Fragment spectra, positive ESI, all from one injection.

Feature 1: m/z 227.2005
109.1011 [999] C8H13+
95.0854 [954] C7H11+
151.1480 [794] C11H19+ loss of C3H8O2
121.1010 [606]
191.1792 [520] C14H23+ loss of 2 H2O
149.1324 [495] C11H17+ loss of C3H10O2
135.1166 [487]
123.1166 [431]
107.0854 [390] C8H11+
83.0855 [268] C6H11+
Which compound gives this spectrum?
The ion is C14H27O2+. Eluted at 583 s.

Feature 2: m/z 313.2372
109.1012 [999] C8H13+
123.1168 [371]
95.0855 [354] C7H11+
83.0856 [242] C6H11+
149.1325 [217] C11H17+
231.2108 [206] C17H27+ loss of CH6O4
135.1168 [192] C10H15+
151.1481 [190] C11H19+
107.0855 [190] C8H11+
143.1067 [165]
Which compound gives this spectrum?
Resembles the [M+H]+ spectrum of Nephrosteranic acid (CCCCCCCCCCCC1OC(=O)C(C)C1C(=O)O, m/z 299.2217); the precursor differs by +CH2. That gives C18H32O4 ([M+H]+). The link is tentative. Eluted at 584 s.

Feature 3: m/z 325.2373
109.1012 [999] C8H13+
95.0855 [876] C7H11+
121.1012 [532]
107.0856 [474] C8H11+
123.1168 [449]
307.2271 [391] C19H31O3+ loss of H2O
135.1168 [388] C10H15+
81.0700 [375] C6H9+
289.2166 [364] C19H29O2+ loss of 2 H2O
123.0805 [327]
Annotation?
The ion is C19H33O4+. Eluted at 585 s.

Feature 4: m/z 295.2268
109.1012 [999] C8H13+
95.0855 [774] C7H11+
121.1012 [451]
107.0855 [439] C8H11+
123.1168 [432]
123.0804 [423]
149.1325 [380] C11H17+
81.0700 [368] C6H9+
135.1168 [347] C10H15+
83.0857 [346] C6H11+
What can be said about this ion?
The ion is C18H31O3+. Eluted at 585 s.

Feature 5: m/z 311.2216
123.0804 [999]
275.2006 [978] C18H27O2+ loss of 2 H2O
265.2163 [871] C17H29O2+ loss of CH2O2
109.1012 [757] C8H13+
95.0855 [754] C7H11+
293.2110 [717] C18H29O3+ loss of H2O
107.0855 [590] C8H11+
265.1802 [551] C16H25O3+ loss of C2H6O
121.1012 [548]
199.0600 [543]
What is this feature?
The ion is C18H31O4+. Eluted at 586 s.

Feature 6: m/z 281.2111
281.2112 [999] precursor
95.0855 [991] C7H11+
109.1012 [955] C8H13+
107.0855 [708] C8H11+
121.1012 [597]
263.2005 [578] C17H27O2+ loss of H2O
81.0700 [574] C6H9+
123.1168 [517]
123.0804 [480]
135.1168 [465] C10H15+
Best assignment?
The ion is C17H29O3+. Eluted at 587 s.

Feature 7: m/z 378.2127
99.0441 [999] C5H7O2+
97.0649 [843] C6H9O+
113.0597 [401] C6H9O2+
85.0649 [345] C5H9O+
95.0855 [278] C7H11+
123.0805 [278]
101.0598 [238] C5H9O2+
111.0805 [220] C7H11O+
109.1012 [205] C8H13+
141.0911 [175] C8H13O2+
Annotation?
The ion is C17H32NO8+. Eluted at 588 s.
Candidates for C17H28O8 [M+NH4]+, with the chance of each: C(OCC(COCC1CO1)(COCC1CO1)COCC1CO1)C1CO1 (25%); none of these (75%)

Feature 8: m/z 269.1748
195.1379 [999] C12H19O2+ loss of C3H6O2
109.1012 [311] C8H13+
149.1325 [173] C11H17+
151.1481 [145] C11H19+
139.0753 [143] C8H11O2+
95.0855 [138] C7H11+
251.2006 [134]
135.0804 [125] C9H11O+
269.1749 [120] precursor
137.0960 [119]
Identity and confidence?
Ion C15H25O4+, likely [M+H]+ of C15H24O4; structure open. Eluted at 589 s.

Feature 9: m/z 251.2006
109.1012 [999] C8H13+
95.0855 [867] C7H11+
251.2006 [828] precursor
123.1167 [583]
121.1011 [575]
107.0855 [543] C8H11+
81.0700 [487] C6H9+
123.0804 [478]
135.1167 [473] C10H15+
83.0856 [330] C6H11+
Which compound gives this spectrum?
The ion is C16H27O2+. Eluted at 590 s.

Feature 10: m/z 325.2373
109.1012 [999] C8H13+
95.0855 [754] C7H11+
121.1011 [519]
123.1167 [470]
107.0855 [444] C8H11+
289.2158 [409] C19H29O2+ loss of 2 H2O
81.0700 [396] C6H9+
279.1955 [390] C17H27O3+ loss of C2H6O
195.1379 [356] C12H19O2+
137.0960 [338]
Annotation?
Ion C19H33O4+, likely [M+H]+ of C19H32O4; structure open. Eluted at 591 s.

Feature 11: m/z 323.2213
109.1011 [999] C8H13+
95.0855 [828] C7H11+
305.2111 [743] C19H29O3+ loss of H2O
287.2007 [707] C19H27O2+ loss of 2 H2O
177.1273 [671] C12H17O+
121.1011 [586]
323.2201 [551] precursor
137.0960 [525]
123.1167 [473]
107.0854 [462] C8H11+
Annotation?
The ion is C19H31O4+. Eluted at 593 s.

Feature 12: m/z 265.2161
123.1167 [999]
95.0855 [809] C7H11+
109.1012 [648] C8H13+
81.0700 [361] C6H9+
265.2163 [249] precursor
137.1324 [211] C10H17+
121.1011 [191]
107.0855 [170] C8H11+
135.1167 [159] C10H15+
83.0856 [139] C6H11+
Identity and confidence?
The ion is C17H29O2+. Eluted at 595 s.

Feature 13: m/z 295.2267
95.0855 [999] C7H11+
109.1012 [960] C8H13+
123.0803 [696]
107.0855 [601] C8H11+
83.0856 [562] C6H11+
121.1011 [558]
81.0700 [548] C6H9+
123.1167 [495]
97.1011 [450] C7H13+
135.1167 [400] C10H15+
Identity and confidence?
The ion is C18H31O3+. Eluted at 595 s.

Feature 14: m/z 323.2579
109.1012 [999] C8H13+
95.0855 [951] C7H11+
123.1167 [659]
121.1011 [606]
107.0855 [488] C8H11+
83.0856 [450] C6H11+
81.0700 [444] C6H9+
135.1167 [444] C10H15+
123.0804 [375]
137.0961 [354]
Annotation?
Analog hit: FA 18:2 | [M+H]+ | delta +42.0106 | +C2H2O. That gives C20H34O3 ([M+H]+). Suggests an acetyl group added. The formula is firmer than the structure. Eluted at 596 s.

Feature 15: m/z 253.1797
197.1169 [999] C11H17O3+ loss of C4H8
141.0544 [544] C7H9O3+
179.1064 [212] C11H15O2+ loss of C4H10O
253.1795 [139] precursor
97.0283 [106] C5H5O2+
123.0438 [98] C7H7O2+
151.1115 [43] C10H15O+
95.0490 [42] C6H7O+
99.0439 [37]
81.0335 [22]
Identity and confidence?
Ion C15H25O3+, likely [M+H]+ of C15H24O3; structure open. Eluted at 596 s.
Candidates for C15H24O3 [M+H]+, with the chance of each: 5,7-ditert-butyl-8-oxabicyclo[3.2.1]octane-3,6-dione, CC(C)(C)C1C(=O)C2(C(C)(C)C)CC(=O)CC1O2 (9%); CC(C)(C)CC(=O)C=CC=CC(=O)OC(C)(C)C (in silico) (4%); none of these (87%)

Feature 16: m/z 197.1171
141.0546 [999] C7H9O3+ loss of C4H8
179.1066 [631] C11H15O2+ loss of H2O
197.1172 [503] precursor
141.0909 [484] C8H13O2+ loss of C3H4O
97.0284 [411] C5H5O2+
123.0440 [326] C7H7O2+ loss of C4H10O
151.1117 [238] C10H15O+ loss of CH2O2
95.0491 [174] C6H7O+
99.0440 [169] C5H7O2+ loss of C6H10O
95.0855 [142] C7H11+
Which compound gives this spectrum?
The ion is C11H17O3+. Possibly an in-source product of scan 15. Eluted at 596 s.

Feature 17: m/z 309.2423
109.1012 [999] C8H13+
95.0855 [640] C7H11+
121.1011 [588]
123.1167 [497]
123.0804 [479]
107.0855 [410] C8H11+
149.1324 [395] C11H17+
81.0700 [323] C6H9+
135.1167 [320] C10H15+
83.0856 [279] C6H11+
What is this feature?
The ion is C19H33O3+. Eluted at 597 s.

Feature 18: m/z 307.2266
307.2249 [999] precursor
109.1012 [700] C8H13+
95.0855 [619] C7H11+
121.1011 [493]
123.0804 [409]
123.1168 [405]
107.0855 [370] C8H11+
81.0700 [330] C6H9+
137.0961 [320]
289.2163 [305] C19H29O2+ loss of H2O
Identity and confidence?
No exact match. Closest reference: FA 18:3;O2 ([M+H-H2O]+ 293.2111), shifted by +14.0157 (+CH2). That gives C19H31O3+. Suggests one more CH2 (methylated form or homolog). The formula is firmer than the structure. Eluted at 597 s.

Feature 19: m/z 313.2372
277.2160 [999] C18H29O2+ loss of 2 H2O
109.1011 [822] C8H13+
95.0854 [717] C7H11+
111.0803 [536] C7H11O+
121.1010 [452]
149.1324 [418] C11H17+
107.0854 [408] C8H11+
123.1166 [377]
137.0959 [363]
151.1116 [358] C10H15O+
Identity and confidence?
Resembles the [M+H-H2O]+ spectrum of FA 18:2;O3 (m/z 311.2217); the precursor differs by +H2. Ion formula C18H33O4+. The link is tentative. Eluted at 598 s.

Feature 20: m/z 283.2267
109.1011 [999] C8H13+
265.2161 [502] C17H29O2+ loss of H2O
95.0854 [414] C7H11+
149.1324 [240] C11H17+
123.1167 [234]
123.0803 [230]
107.0854 [194] C8H11+
189.1636 [181]
121.1011 [178]
81.0699 [176] C6H9+
Identity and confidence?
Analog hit: FA 18:2;O | [M+H]+ | delta -14.0157 | -CH2. That gives C17H30O3 ([M+H]+). The formula is firmer than the structure. Eluted at 599 s.

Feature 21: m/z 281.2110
135.1167 [999] C10H15+
95.0855 [902] C7H11+
109.1012 [602] C8H13+
281.2111 [455] precursor
107.0855 [353] C8H11+
121.1011 [353]
123.1167 [350]
123.0804 [320]
81.0700 [289] C6H9+
263.2006 [285] C17H27O2+ loss of H2O
Best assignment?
The ion is C17H29O3+. Eluted at 599 s.

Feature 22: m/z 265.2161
109.1012 [999] C8H13+
95.0855 [878] C7H11+
123.1167 [713]
265.2166 [636] precursor
81.0700 [429] C6H9+
121.1011 [362]
107.0855 [333] C8H11+
137.0961 [311]
123.0804 [293]
135.1168 [276] C10H15+
What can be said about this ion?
The ion is C17H29O2+. Eluted at 601 s.

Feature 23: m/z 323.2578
109.1012 [999] C8H13+
95.0855 [697] C7H11+
123.1167 [392]
135.1167 [329] C10H15+
107.0855 [321] C8H11+
121.1011 [280]
81.0700 [279] C6H9+
149.1325 [255] C11H17+
137.1324 [242] C10H17+
151.1481 [226] C11H19+
Annotation?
The ion is C20H35O3+. Eluted at 605 s.

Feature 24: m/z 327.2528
95.0855 [999] C7H11+
109.1011 [952] C8H13+
123.1167 [564]
81.0700 [454] C6H9+
291.2316 [454] C19H31O2+ loss of 2 H2O
121.1011 [447]
83.0856 [404] C6H11+
97.1011 [380] C7H13+
135.1167 [361] C10H15+
107.0855 [356] C8H11+
What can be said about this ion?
The ion is C19H35O4+. Eluted at 607 s.
Candidates, with the chance of each: bempedoic acid, CC(C)(CCCCCC(O)CCCCCC(C)(C)C(=O)O)C(=O)O as [M+H-H2O]+ (30%); CC(=O)CCCCCCCC(CC1C(=O)OC(C)C1O)C(C)C as [M+H]+ (7%); 2,2,14,14-tetramethylpentadec-7-enedioic acid, CC(C)(CCCCC=CCCCCCC(C)(C)C(=O)O)C(=O)O as [M+H]+ (4%); none of these (59%)

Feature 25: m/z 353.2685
109.1012 [999] C8H13+
95.0855 [601] C7H11+
123.1168 [447]
121.1012 [426]
107.0856 [381] C8H11+
123.0804 [369]
81.0700 [311] C6H9+
210.1852 [309]
149.1325 [308] C11H17+
135.1168 [275] C10H15+
Best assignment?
Level 3: related to FA 20:2, with +CO2 (+43.9898 Da). Formula C21H36O4, [M+H]+. Treat the relationship as a lead only. Eluted at 608 s.

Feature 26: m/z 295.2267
149.1324 [999] C11H17+
109.1011 [502] C8H13+
295.2266 [265] precursor
107.0854 [167] C8H11+
95.0854 [160] C7H11+
121.1011 [144]
201.1636 [134] C15H21+ loss of C3H10O3
137.0960 [132]
277.2161 [119] C18H29O2+ loss of H2O
123.1167 [105]
Identity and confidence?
The ion is C18H31O3+. Eluted at 608 s.

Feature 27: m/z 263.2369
263.2369 [999] precursor
109.1012 [693] C8H13+
95.0855 [672] C7H11+
245.2264 [657] C18H29+ loss of H2O
137.0960 [611]
121.1011 [589]
123.1168 [518]
107.0855 [487] C8H11+
135.1168 [416] C10H15+
133.1011 [412]
Annotation?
The ion is C18H31O+. Likely class: Fatty Acyls. Eluted at 610 s.

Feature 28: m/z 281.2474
109.1011 [999] C8H13+
95.0855 [972] C7H11+
83.0856 [608] C6H11+
123.1167 [585]
121.1011 [538]
97.1011 [516] C7H13+
81.0700 [500] C6H9+
107.0855 [496] C8H11+
249.1849 [373]
135.1167 [371] C10H15+
Best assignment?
The ion is C18H33O2+. Likely class: Fatty Acyls. Eluted at 611 s.

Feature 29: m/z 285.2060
235.1694 [999] C15H23O2+ loss of CH6O2
95.0855 [650] C7H11+
109.1012 [501] C8H13+
271.1904 [480] C15H27O4+ loss of CH2
189.1637 [429] C14H21+ loss of C2H8O4
81.0700 [391] C6H9+
207.1743 [387] C14H23O+ loss of C2H6O3
137.1324 [336] C10H17+
123.1168 [297]
121.1011 [288]
Identity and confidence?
Ion C16H29O4+, likely [M+H]+ of C16H28O4; structure open. Eluted at 611 s.

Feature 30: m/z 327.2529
109.1011 [999] C8H13+
95.0854 [874] C7H11+
291.2316 [716] C19H31O2+ loss of 2 H2O
97.1011 [521] C7H13+
121.1011 [506]
123.1167 [440]
81.0700 [438] C6H9+
107.0854 [424] C8H11+
163.1480 [412] C12H19+
83.0856 [402] C6H11+
What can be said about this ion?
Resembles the [M+H]+ spectrum of FA 18:2 (m/z 281.2475); the precursor differs by +CH2O2. Ion C19H35O4+, neutral C19H34O4. The scaffold is a hypothesis. Eluted at 613 s.

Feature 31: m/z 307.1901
247.1692 [999] C16H23O2+ loss of C2H4O2
109.1012 [947] C8H13+
191.1066 [859] C12H15O2+
95.0855 [821] C7H11+
123.1167 [437]
81.0700 [380] C6H9+
307.1881 [354] precursor
121.1011 [330]
97.0648 [301] C6H9O+
107.0855 [272] C8H11+
Best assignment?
The ion is C18H27O4+. Eluted at 614 s.

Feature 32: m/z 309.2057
115.0388 [999] C5H7O3+
193.1221 [916] C12H17O2+
221.1170 [551] C13H17O3+ loss of C5H12O
281.2108 [492] C17H29O3+ loss of CO
165.0545 [435] C9H9O3+
137.0595 [414] C8H9O2+
179.1064 [309] C11H15O2+
133.1010 [289]
253.1431 [245] C14H21O4+ loss of C4H8
175.1115 [232] C12H15O+
Which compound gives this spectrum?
The ion is C18H29O4+. Eluted at 617 s.

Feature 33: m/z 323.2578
95.0854 [999] C7H11+
109.1011 [621] C8H13+
121.1011 [557]
135.1167 [510] C10H15+
107.0854 [388] C8H11+
81.0700 [388] C6H9+
123.1167 [369]
137.0960 [357]
111.0803 [331] C7H11O+
177.1636 [315] C13H21+
Annotation?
The ion is C20H35O3+. Eluted at 620 s.

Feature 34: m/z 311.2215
123.1167 [999]
109.1011 [797] C8H13+
95.0854 [762] C7H11+
135.1167 [441] C10H15+
81.0699 [432] C6H9+
121.1010 [358]
83.0856 [318] C6H11+
107.0854 [305] C8H11+
97.1011 [277] C7H13+
149.1324 [260] C11H17+
Which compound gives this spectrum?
The ion is C18H31O4+. Eluted at 621 s.

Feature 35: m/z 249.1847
249.1848 [999] precursor
193.1222 [541] C12H17O2+ loss of C4H8
95.0855 [335] C7H11+
109.1012 [298] C8H13+
121.1011 [203]
81.0700 [182] C6H9+
107.0855 [162] C8H11+
123.1167 [141]
135.1168 [139] C10H15+
133.1011 [128]
Which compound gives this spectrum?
Ion C16H25O2+, likely [M+H]+ of C16H24O2; structure open. Eluted at 622 s.

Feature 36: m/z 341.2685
95.0855 [999] C7H11+
109.1011 [919] C8H13+
123.1167 [635]
305.2470 [538] C20H33O2+ loss of 2 H2O
121.1011 [476]
135.1167 [441] C10H15+
83.0856 [440] C6H11+
81.0700 [437] C6H9+
97.1011 [389] C7H13+
107.0854 [384] C8H11+
Which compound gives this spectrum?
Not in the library, but it fragments like FA 20:2 offset by +31.9898 = +O2. Formula C20H36O4, [M+H]+. The formula is firmer than the structure. Eluted at 622 s.

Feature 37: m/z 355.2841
109.1011 [999] C8H13+
95.0855 [388] C7H11+
151.1481 [374] C11H19+
123.1167 [334]
83.0856 [200] C6H11+
149.1324 [173] C11H17+
137.1324 [162] C10H17+
81.0700 [158] C6H9+
97.1011 [121] C7H13+
291.2682 [106]
Best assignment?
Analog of Lactobacillic acid (CCCCCCC1CC1CCCCCCCCCC(=O)O); mass difference +58.0055, +C2H2O2. Likely C21H38O4, observed as [M+H]+. The link is tentative. Eluted at 625 s.

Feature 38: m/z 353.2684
109.1012 [999] C8H13+
95.0855 [654] C7H11+
123.1167 [466]
123.0804 [425]
335.2579 [423] C21H35O3+ loss of H2O
121.1011 [419]
107.0855 [336] C8H11+
307.2629 [332] C20H35O2+ loss of CH2O2
83.0856 [326] C6H11+
81.0700 [323] C6H9+
Identity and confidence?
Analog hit: bempedoic acid | CC(C)(CCCCCC(O)CCCCCC(C)(C)C(=O)O)C(=O)O | [M+H-2H2O]+ | delta +44.0262 | +C2H4O. That gives C21H37O4+. Treat the relationship as a lead only. Eluted at 625 s.

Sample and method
Source given for the study: environmental samples
MS platform: Q Exactive
This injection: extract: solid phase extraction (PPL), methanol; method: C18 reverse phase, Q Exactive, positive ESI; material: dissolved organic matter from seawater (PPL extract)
Data set: Lab ETNP 2017 and 2018
Tags: DOM, marine metabolomes
